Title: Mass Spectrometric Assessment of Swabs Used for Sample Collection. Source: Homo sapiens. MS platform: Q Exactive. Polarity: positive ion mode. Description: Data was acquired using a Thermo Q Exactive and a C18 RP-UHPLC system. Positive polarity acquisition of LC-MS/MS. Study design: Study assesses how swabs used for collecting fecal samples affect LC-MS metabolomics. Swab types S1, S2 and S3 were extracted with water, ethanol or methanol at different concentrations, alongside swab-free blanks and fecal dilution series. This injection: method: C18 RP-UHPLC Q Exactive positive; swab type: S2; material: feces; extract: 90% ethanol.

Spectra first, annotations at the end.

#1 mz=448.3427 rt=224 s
# strong [over 25%]
430.3323 [C27H44NO3+ (loss of H2O)]
# weak [up to 25%]
100.0757 [C5H10NO+] / 128.0708 [C6H10NO2+] / 161.1326 / 273.2212 / 431.3360
#2 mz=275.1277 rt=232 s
# strong [over 25%]
151.0392 [C8H7O3+] / 176.0471 [C10H8O3+•] / 189.1277 [C13H17O+ (loss of C3H2O3)] / 275.1279 [C16H19O4+ (precursor)]
# weak [up to 25%]
67.0546 [C5H7+] / 71.0497 [C4H7O+] / 81.0702 [C6H9+] / 93.0701 [C7H9+] / 95.0857 [C7H11+] / 99.0808 [C6H11O+] / 105.0337 [C7H5O+] / 105.0701 [C8H9+] / 107.0857 [C8H11+] / 109.1013 [C8H13+] / 119.0860 [C9H11+] / 121.1013 [C9H13+] / 123.0810 [C8H11O+] / 131.0861 [C10H11+] / 133.1015 [C10H13+] / 135.0805 [C9H11O+] / 145.1014 [C11H13+] / 147.0802 [C10H11O+] / 147.1169 [C11H15+] / 149.0965 [C10H13O+] / 157.1014 [C12H13+] / 159.1172 [C12H15+] / 163.1120 [C11H15O+] / 171.1163 [C13H15+] / 173.1327 [C13H17+] / 175.0394 [C10H7O3+] / 177.0534 / 177.1279 [C12H17O+ (loss of C4H2O3)] / 189.0547 [C11H9O3+ (loss of C5H10O)] / 217.1592 / 247.1337 [C15H19O3+ (loss of CO)] / 257.1906
#3 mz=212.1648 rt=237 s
# strong [over 25%]
69.0703 [C5H9+] / 71.0496 [C4H7O+] / 81.0701 [C6H9+] / 83.0857 [C6H11+] / 93.0700 [C7H9+] / 95.0857 [C7H11+] / 105.0702 [C8H9+] / 107.0857 [C8H11+] / 109.1013 [C8H13+] / 135.1169 [C10H15+ (loss of C2H7NO2)] / 149.1328 [C11H17+ (loss of CH5NO2)] / 166.1594 [C11H20N+ (loss of CH2O2)] / 212.1649 [C12H22NO2+ (precursor)]
# weak [up to 25%]
55.0547 [C4H7+] / 56.9653 / 57.0703 [C4H9+] / 67.0547 [C5H7+] / 79.0544 [C6H7+] / 97.0649 [C6H9O+] / 99.0442 [C5H7O2+] / 100.0759 [C5H10NO+] / 109.0651 [C7H9O+] / 111.0806 [C7H11O+] / 119.0857 [C9H11+ (loss of C3H11NO2)] / 121.1015 [C9H13+ (loss of C3H9NO2)] / 125.0960 [C8H13O+ (loss of C4H9NO)] / 133.1015 [C10H13+ (loss of C2H9NO2)] / 137.0963 [C9H13O+ (loss of C3H9NO)] / 153.0912 [C9H13O2+ (loss of C3H9N)] / 159.1170 [C12H15+ (loss of 2 H2O + NH3)] / 167.1436 [C11H19O+ (loss of CH3NO)] / 175.1485 / 184.1699 [C11H22NO+ (loss of CO)] / 193.1340 / 194.1553 / 203.0963
#4 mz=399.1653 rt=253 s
# strong [over 25%]
149.0601 [C9H9O2+]
# weak [up to 25%]
81.0337 [C5H5O+] / 89.0599 [C4H9O2+] / 99.0443 [C5H7O2+] / 105.0337 [C7H5O+] / 145.0501 [C6H9O4+] / 150.0634 / 167.0700 / 193.0868 [C11H13O3+] / 197.0125 / 233.1036
#5 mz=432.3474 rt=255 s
# strong [over 25%]
414.3379 [C27H44NO2+ (loss of H2O)] / 432.3481 [C27H46NO3+ (precursor)]
# weak [up to 25%]
81.0699 [C6H9+] / 83.0855 [C6H11+] / 84.0810 [C5H10N+] / 85.0646 [C5H9O+] / 89.0598 / 93.0697 [C7H9+] / 95.0492 [C6H7O+] / 95.0856 [C7H11+] / 97.1010 [C7H13+] / 98.0964 [C6H12N+] / 105.0337 [C7H5O+] / 105.0705 [C8H9+] / 107.0856 [C8H11+] / 109.0646 [C7H9O+] / 123.0443 [C7H7O2+] / 125.0961 [C8H13O+] / 126.1280 [C8H16N+] / 133.1014 [C10H13+] / 140.1073 [C8H14NO+] / 146.0274 / 159.1174 [C12H15+] / 161.1324 [C12H17+] / 162.1279 [C11H16N+] / 163.0391 [C9H7O3+] / 163.1122 [C11H15O+] / 165.0549 [C9H9O3+] / 181.0494 / 233.1168 [C14H17O3+] / 263.1252 / 273.2225 [C19H29O+] / 281.1386 / 317.1355 / 396.3260 [C27H42NO+ (loss of 2 H2O)] / 415.3414
#6 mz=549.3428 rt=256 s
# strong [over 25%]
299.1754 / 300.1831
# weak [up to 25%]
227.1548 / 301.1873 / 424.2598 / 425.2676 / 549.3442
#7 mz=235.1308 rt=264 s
# strong [over 25%]
56.9653 / 105.0337 [C7H5O+] / 235.1314 [C12H20NaO3+ (precursor)]
# weak [up to 25%]
67.0547 [C5H7+] / 69.0704 [C5H9+] / 71.0494 [C4H7O+] / 79.0546 [C6H7+] / 81.0700 [C6H9+] / 91.0543 [C7H7+] / 93.0703 [C7H9+] / 95.0492 [C6H7O+] / 95.0857 [C7H11+] / 105.0701 [C8H9+] / 107.0857 [C8H11+] / 109.0653 [C7H9O+] / 109.1015 [C8H13+] / 117.0703 [C9H9+] / 119.0858 [C9H11+] / 121.0653 [C8H9O+] / 121.1014 [C9H13+] / 123.0806 [C8H11O+] / 123.1171 [C9H15+] / 131.0860 [C10H11+] / 133.1013 [C10H13+] / 147.0808 [C10H11O+ (loss of C2H9NaO2)] / 147.1169 [C11H15+ (loss of CH5NaO3)] / 149.0959 [C10H13O+ (loss of C2H7NaO2)] / 151.0759 [C9H11O2+ (loss of C3H9NaO)] / 161.0965 [C11H13O+ (loss of CH7NaO2)] / 175.1120 [C12H15O+ (loss of H5NaO2)] / 175.1476 / 179.1065 [C11H15O2+ (loss of CH5NaO)] / 191.0707 / 213.0804 / 217.1235 / 231.0911
#8 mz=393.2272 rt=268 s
# strong [over 25%]
393.2259 [C22H33O6+ (precursor)]
# weak [up to 25%]
71.0493 [C4H7O+] / 81.0701 [C6H9+] / 83.0496 [C5H7O+] / 85.0652 [C5H9O+] / 93.0701 [C7H9+] / 95.0494 [C6H7O+] / 95.0855 [C7H11+] / 97.0649 [C6H9O+] / 99.0442 [C5H7O2+] / 105.0335 [C7H5O+] / 105.0698 [C8H9+] / 107.0857 [C8H11+] / 109.1018 [C8H13+] / 119.0854 [C9H11+] / 121.0647 [C8H9O+] / 121.1012 [C9H13+] / 123.0421 / 123.1171 [C9H15+] / 125.0964 [C8H13O+] / 127.1121 [C8H15O+] / 133.1014 [C10H13+] / 135.0807 [C9H11O+] / 145.1016 [C11H13+] / 149.0603 [C9H9O2+] / 149.0962 [C10H13O+] / 159.0806 [C11H11O+] / 159.1168 [C12H15+] / 161.0961 [C11H13O+] / 163.1120 [C11H15O+] / 205.1219 [C13H17O2+] / 221.0499 / 349.2373 [C21H33O4+ (loss of CO2)] / 365.2735 / 375.2148 / 375.2565
#9 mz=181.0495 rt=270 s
# strong [over 25%]
137.0235 [C7H5O3+ (loss of C2H4O)] / 181.0498 [C9H9O4+ (precursor)]
# weak [up to 25%]
56.9653 / 93.0701 [C7H9+ (loss of C2O4)] / 95.0491 [C6H7O+ (loss of C3H2O3)] / 107.0855 / 121.0649 / 121.1011 / 135.0808 / 138.0269 / 163.0758 / 163.1120 / 166.0776
#10 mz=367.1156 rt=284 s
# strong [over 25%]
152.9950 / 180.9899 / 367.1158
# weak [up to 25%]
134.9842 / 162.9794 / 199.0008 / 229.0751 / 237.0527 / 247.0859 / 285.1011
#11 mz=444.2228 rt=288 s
# strong [over 25%]
105.0336 [C7H5O+] / 149.0600 [C9H9O2+] / 163.0756 [C10H11O2+]
# weak [up to 25%]
59.0497 [C3H7O+] / 67.0548 [C5H7+] / 69.0340 / 74.0602 / 81.0700 [C6H9+] / 89.0599 [C4H9O2+] / 93.0702 [C7H9+] / 95.0493 / 95.0857 [C7H11+] / 99.0445 / 105.0697 [C8H9+] / 107.0856 [C8H11+] / 109.0651 / 109.1013 [C8H13+] / 111.0810 [C7H11O+] / 119.0847 [C9H11+] / 121.1014 [C9H13+] / 123.0440 [C7H7O2+] / 123.0808 [C8H11O+] / 125.0964 [C8H13O+] / 127.0751 [C7H11O2+] / 133.0653 / 135.1170 [C10H15+] / 145.0493 / 145.1013 [C11H13+] / 150.0634 / 159.0656 [C7H11O4+] / 161.0963 [C11H13O+] / 163.1120 [C11H15O+] / 189.1278 / 193.0864 [C11H13O3+] / 227.1287 [C12H19O4+] / 247.1182 [C11H19O6+]
#12 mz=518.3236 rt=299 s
# strong [over 25%]
104.1071 [C5H14NO+] / 184.0736 [C5H15NO4P+]
# weak [up to 25%]
60.0813 / 86.0966 [C5H12N+] / 125.0004 [C2H6O4P+] / 500.3149 / 518.3281 [C26H49NO7P+ (precursor)]
#13 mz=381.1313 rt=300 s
# strong [over 25%]
381.1322 [C20H22NaO6+ (precursor)]
# weak [up to 25%]
55.0548 [C4H7+] / 67.0547 [C5H7+] / 71.0496 [C4H7O+] / 71.0857 [C5H11+] / 81.0701 [C6H9+] / 83.0495 [C5H7O+] / 83.0858 [C6H11+] / 85.0650 [C5H9O+] / 91.0544 [C7H7+] / 93.0699 [C7H9+] / 95.0497 [C6H7O+] / 95.0859 [C7H11+] / 99.0805 [C6H11O+] / 105.0704 [C8H9+] / 107.0856 [C8H11+] / 109.0650 [C7H9O+] / 109.1011 [C8H13+] / 111.0808 [C7H11O+] / 119.0858 [C9H11+] / 121.0654 [C8H9O+] / 123.0806 [C8H11O+] / 123.1175 [C9H15+] / 125.0964 [C8H13O+] / 133.1018 [C10H13+] / 137.0964 [C9H13O+] / 143.0856 [C11H11+] / 145.1013 [C11H13+] / 147.1167 [C11H15+] / 149.0602 [C9H9O2+] / 157.1015 [C12H13+] / 159.1171 [C12H15+] / 183.1170 [C14H15+] / 201.1281 [C14H17O+] / 235.1310 / 253.1043
#14 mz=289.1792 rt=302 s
# strong [over 25%]
67.0547 [C5H7+] / 107.0858 [C8H11+] / 109.1015 [C8H13+] / 135.0807 [C9H11O+] / 163.0757 [C10H11O2+] / 197.0129 / 205.1229 [C13H17O2+ (loss of C5H8O)] / 289.1798 [C18H25O3+ (precursor)]
# weak [up to 25%]
55.0183 [C3H3O+] / 55.0548 [C4H7+] / 69.0703 [C5H9+] / 79.0545 [C6H7+] / 81.0702 [C6H9+] / 91.0544 [C7H7+] / 93.0702 [C7H9+] / 95.0857 [C7H11+] / 97.0650 [C6H9O+] / 97.1015 [C7H13+] / 105.0700 [C8H9+] / 107.0493 [C7H7O+] / 117.0699 [C9H9+] / 119.0856 [C9H11+] / 121.0287 [C7H5O2+] / 121.1013 [C9H13+] / 125.0964 [C8H13O+] / 133.1017 [C10H13+] / 149.0965 [C10H13O+] / 153.0910 [C9H13O2+] / 171.1017 [C9H15O3+] / 175.1122 [C12H15O+] / 191.1071 [C12H15O2+ (loss of C6H10O)] / 215.0228 / 243.1742 [C17H23O+ (loss of CH2O2)] / 261.1854 [C17H25O2+ (loss of CO)] / 267.0542 / 271.1703 [C18H23O2+ (loss of H2O)]
#15 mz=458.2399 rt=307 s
# strong [over 25%]
89.0599 [C4H9O2+] / 105.0337 [C7H5O+] / 149.0601 [C9H9O2+] / 163.0758 [C10H11O2+]
# weak [up to 25%]
59.0496 [C3H7O+] / 67.0547 / 79.0544 [C6H7+] / 81.0702 [C6H9+] / 83.0496 / 83.0858 [C6H11+] / 91.0542 / 93.0701 [C7H9+] / 95.0858 [C7H11+] / 97.0648 / 107.0857 [C8H11+] / 109.1014 [C8H13+] / 115.0391 [C5H7O3+] / 117.0699 [C9H9+] / 117.0912 [C6H13O2+] / 119.0854 [C9H11+] / 121.1020 [C9H13+] / 123.1166 / 125.0962 [C8H13O+] / 127.1119 / 131.0859 [C10H11+] / 133.0859 [C6H13O3+] / 133.1015 [C10H13+] / 135.1172 [C10H15+] / 149.0962 [C10H13O+] / 159.1172 [C12H15+] / 164.0796 / 171.1170 / 173.0813 [C8H13O4+] / 193.0858 [C11H13O3+] / 203.0925 / 261.1329 [C12H21O6+]
#16 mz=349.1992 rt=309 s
# strong [over 25%]
349.2002 [C18H30NaO5+ (precursor)]
# weak [up to 25%]
55.0547 [C4H7+] / 58.0656 / 67.0547 [C5H7+] / 69.0705 [C5H9+] / 71.0859 [C5H11+] / 81.0702 [C6H9+] / 91.0544 [C7H7+] / 93.0700 [C7H9+] / 95.0857 [C7H11+] / 105.0339 [C7H5O+] / 105.0701 [C8H9+] / 107.0858 [C8H11+] / 109.1016 [C8H13+] / 111.0808 [C7H11O+] / 119.0858 [C9H11+] / 121.0649 [C8H9O+] / 123.0422 [C5H8NaO2+] / 123.0805 [C8H11O+] / 125.0965 [C8H13O+] / 131.0860 [C10H11+] / 133.1014 [C10H13+] / 135.0804 [C9H11O+] / 135.1164 [C10H15+] / 137.0964 [C9H13O+] / 145.1019 [C11H13+] / 147.1172 [C11H15+] / 149.0962 [C10H13O+] / 151.0373 / 205.1238 / 221.1152 [C11H18NaO3+] / 223.0947 [C10H16NaO4+] / 256.2649 / 291.1569 [C15H24NaO4+ (loss of C3H6O)] / 331.1900 [C18H28NaO4+ (loss of H2O)] / 331.2276
#17 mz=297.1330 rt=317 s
# strong [over 25%]
133.0650 [C9H9O+]
# weak [up to 25%]
55.0547 / 57.0703 / 67.0546 [C5H7+] / 69.0339 / 69.0702 [C5H9+] / 79.0545 / 81.0338 [C5H5O+] / 81.0701 [C6H9+] / 83.0495 / 83.0858 [C6H11+] / 93.0699 [C7H9+] / 95.0857 [C7H11+] / 97.1014 / 105.0701 / 107.0859 [C8H11+] / 109.1013 [C8H13+] / 111.0443 / 111.0807 / 121.1013 [C9H13+] / 123.0807 / 135.1169 [C10H15+] / 149.1328 / 261.2217 / 279.2318 / 297.1327 [C15H21O6+ (precursor)]
#18 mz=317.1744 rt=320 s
# strong [over 25%]
179.0708 [C10H11O3+] / 317.1736 [C19H25O4+ (precursor)]
# weak [up to 25%]
55.0548 [C4H7+] / 67.0547 [C5H7+] / 69.0337 [C4H5O+] / 69.0702 [C5H9+] / 71.0861 [C5H11+] / 81.0702 [C6H9+] / 85.0651 [C5H9O+] / 93.0699 [C7H9+] / 95.0857 [C7H11+] / 97.0654 [C6H9O+] / 99.0806 [C6H11O+] / 105.0338 [C7H5O+] / 105.0700 [C8H9+] / 107.0856 [C8H11+] / 109.1013 [C8H13+] / 119.0857 [C9H11+] / 121.1011 [C9H13+] / 127.1120 [C8H15O+] / 133.0650 [C9H9O+] / 133.1014 [C10H13+] / 145.1017 [C11H13+] / 147.0810 [C10H11O+] / 149.0596 [C9H9O2+] / 151.0757 [C9H11O2+] / 159.1179 [C12H15+] / 161.0968 [C11H13O+] / 163.0757 [C10H11O2+] / 175.1117 [C12H15O+] / 187.1123 [C13H15O+] / 219.1024 [C13H15O3+ (loss of C6H10O)] / 281.1927 / 287.9247 / 299.1665 / 299.2002

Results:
1 (448.3427): Ion formula C27H46NO4+; adduct and structure open.
2 (275.1277): Ion formula C16H19O4+; adduct and structure open. (p = 0.99)
3 (212.1648): Ion formula C12H22NO2+; adduct and structure open. (p = 1.00)
4 (399.1653): C19H27O9+; most likely C19H26O9 as [M+H]+. No structure assigned. (p = 0.96).
Chance of each structure for C19H26O9 [M+H]+: 0.13 O=C(CCC(=O)OCCOCCOC(=O)c1ccccc1)OCCOCCO (in silico); 0.03 O=C(O)CCC(=O)OCCOCCOCCOCCOC(=O)c1ccccc1 (in silico); 0.84 other
5 (432.3474): C27H46NO3+; most likely C27H45NO3 as [M+H]+. No structure assigned. (p = 0.95).
Chance of each structure for C27H45NO3 [M+H]+: 0.10 Peimine, CC1CCC2N(C1)CC1C3CC4C(CC(O)C5CC(O)CCC54C)C3CCC1C2(C)O; 0.05 CC1CCC2(NC1)OC1CC3C4CCC5CC(O)CCC5(C)C4CCC3(C)C1C2(C)O (in silico); 0.05 CC1CNC2C(C)C3C(CC4C5CCC6CC(O)CCC6(C)C5CCC43C)OC2(O)C1; 0.03 CC1CCC(C(C)(O)C2C(O)CC3C4CCC5CC(O)CCC5(C)C4CCC32C)=NC1 (in silico); 0.03 CC1CCC2C(C)C3CCC4(O)C(CC5C4CC(O)C4CC(O)CCC45C)C3CN2C1; 0.74 other
6 (549.3428): Unassigned.
7 (235.1308): Ion formula C12H20NaO3+; adduct and structure open. Another ion of the same compound would help confirm this.
8 (393.2272): Ion formula C22H33O6+; adduct and structure open.
9 (181.0495): Ion formula C9H9O4+; adduct and structure open.
10 (367.1156): Unknown.
11 (444.2228): C21H34NO9+; most likely C21H30O9 as [M+NH4]+. No structure assigned.
12 (518.3236): lysophosphatidylcholine; LPC 18:3; C26H48NO7P; [M+H]+. Double-bond position and branching are not determined.
13 (381.1313): Ion formula probably C20H22NaO6+.
Chance of each structure for C20H22O6 [M+Na]+: 0.13 pinoresinol, COc1cc(C2OCC3C(c4ccc(O)c(OC)c4)OCC23)ccc1O; 0.87 other
14 (289.1792): Ion formula C18H25O3+; adduct and structure open. (p = 1.00)
15 (458.2399): C22H36NO9+; most likely C22H32O9 as [M+NH4]+. No structure assigned. (p = 0.90)
16 (349.1992): C18H30NaO5+; most likely C18H30O5 as [M+Na]+. No structure assigned.
17 (297.1330): C15H21O6+; most likely C15H20O6 as [M+H]+. No structure assigned. (p = 0.82)
18 (317.1744): Ion formula C19H25O4+; adduct and structure open.
